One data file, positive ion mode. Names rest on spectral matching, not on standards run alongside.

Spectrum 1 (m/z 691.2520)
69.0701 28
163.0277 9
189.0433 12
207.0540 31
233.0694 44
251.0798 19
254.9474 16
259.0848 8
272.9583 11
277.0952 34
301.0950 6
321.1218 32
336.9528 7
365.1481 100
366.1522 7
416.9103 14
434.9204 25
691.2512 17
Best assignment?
Unknown. RT 2.1 min.

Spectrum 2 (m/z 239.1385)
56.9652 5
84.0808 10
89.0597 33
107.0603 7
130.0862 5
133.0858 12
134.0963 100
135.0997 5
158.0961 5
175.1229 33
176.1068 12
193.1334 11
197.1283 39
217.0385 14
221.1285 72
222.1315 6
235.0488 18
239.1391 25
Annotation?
C12H19N2O3+; most likely C12H18N2O3 as [M+H]+. No structure assigned. Class: Carboxylic acids and derivatives. Estimated probability 0.93. RT 2.2 min.
Peak formulas, by exact mass: 84.0808 C5H10N+; 107.0603 C6H7N2+; 130.0862 C6H12NO2+; 134.0963 C9H12N+; 158.0961 C11H12N+ (loss of CH7NO3); 175.1229 C11H15N2+ (loss of CH2O2 + H2O); 176.1068 C11H14NO+ (loss of CH5NO2); 193.1334 C11H17N2O+ (loss of CH2O2); 197.1283 C10H17N2O2+ (loss of C2H2O); 221.1285 C12H17N2O2+ (loss of H2O); 239.1391 precursor
Candidates for C12H18N2O3 [M+H]+, with the chance of each: CC(=O)NC(CCCCn1cccc1)C(=O)O (in silico), p=13%; CC(=O)c1cccn1CCCCC(N)C(=O)O (in silico), p=6%; none of these, p=81%

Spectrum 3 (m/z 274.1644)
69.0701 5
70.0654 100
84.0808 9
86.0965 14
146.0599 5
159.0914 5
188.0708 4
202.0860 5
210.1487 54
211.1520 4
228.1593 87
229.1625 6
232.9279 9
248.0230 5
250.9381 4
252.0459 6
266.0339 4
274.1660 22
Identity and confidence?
Tentative composition C13H24NO5+. Class: Carboxylic acids and derivatives. Estimated probability 0.87. RT 2.2 min.
Peak formulas, by exact mass: 69.0701 C5H9+; 70.0654 C4H8N+; 84.0808 C5H10N+; 86.0965 C5H12N+; 146.0599 C9H8NO+; 210.1487 C12H20NO2+ (loss of CH2O2 + H2O); 228.1593 C12H22NO3+ (loss of CH2O2); 274.1660 precursor
Candidates for C13H23NO5 [M+H]+, with the chance of each: 4-hydroxy-3-methyl-2-(2-oxooctanoylamino)butanoic acid, CCCCCCC(=O)C(=O)NC(C(=O)O)C(C)CO, p=10%; CC(NC(CCC1CCCC(O)C1)C(=O)O)C(=O)O (in silico), p=4%; 4-hydroxy-2-methyl-2-(2-oxooctanoylamino)butanoic acid, CCCCCCC(=O)C(=O)NC(C)(CCO)C(=O)O, p=4%; none of these, p=82%

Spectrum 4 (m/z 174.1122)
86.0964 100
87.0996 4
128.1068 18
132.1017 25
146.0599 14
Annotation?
Neutral formula C8H15NO3 ([M+H]+); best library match N-acetyl-l-leucine, SMILES CC(=O)NC(CC(C)C)C(=O)O. Regioisomers cannot be ruled out by MS2. Belongs to Carboxylic acids and derivatives. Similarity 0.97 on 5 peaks. RT 2.2 min.
Peak formulas, by exact mass: 86.0964 C5H12N+ (loss of C3H4O3); 128.1068 C7H14NO+ (loss of CH2O2); 132.1017 C6H14NO2+ (loss of C2H2O)

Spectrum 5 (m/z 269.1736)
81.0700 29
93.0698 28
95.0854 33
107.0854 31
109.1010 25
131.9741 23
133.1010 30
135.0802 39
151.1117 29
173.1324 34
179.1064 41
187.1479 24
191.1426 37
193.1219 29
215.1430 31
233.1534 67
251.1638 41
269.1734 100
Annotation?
C15H25O4+; most likely C15H24O4 as [M+H]+. No structure assigned. Estimated probability 0.88. RT 2.2 min.
Peak formulas, by exact mass: 81.0700 C6H9+; 93.0698 C7H9+; 95.0854 C7H11+; 107.0854 C8H11+; 109.1010 C8H13+; 133.1010 C10H13+; 135.0802 C9H11O+; 151.1117 C10H15O+; 173.1324 C13H17+ (loss of C2H8O4); 179.1064 C11H15O2+ (loss of C4H10O2); 187.1479 C14H19+ (loss of CH6O4); 191.1426 C13H19O+ (loss of C2H6O3); 193.1219 C12H17O2+ (loss of C3H8O2); 215.1430 C15H19O+ (loss of 3 H2O); 233.1534 C15H21O2+ (loss of 2 H2O); 251.1638 C15H23O3+ (loss of H2O); 269.1734 precursor
Candidates for C15H24O4 [M+H]+, with the chance of each: Deoxydihydro-artemisinin, CC1CCC2C(C)C(O)OC3OC4(C)CCC1C32O4, p=10%; CC1CCC2C(C)COC3OC4(C)CCC1C32OO4, p=3%; none of these, p=87%

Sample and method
Organism: Homo sapiens
MS platform: Q Exactive
Study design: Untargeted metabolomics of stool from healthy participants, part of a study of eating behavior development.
Sample: method: C18 RP-UHPLC, Q Exactive, positive mode; material: stool; extract: ethanol-water (9:1); clinical group: healthy
Title: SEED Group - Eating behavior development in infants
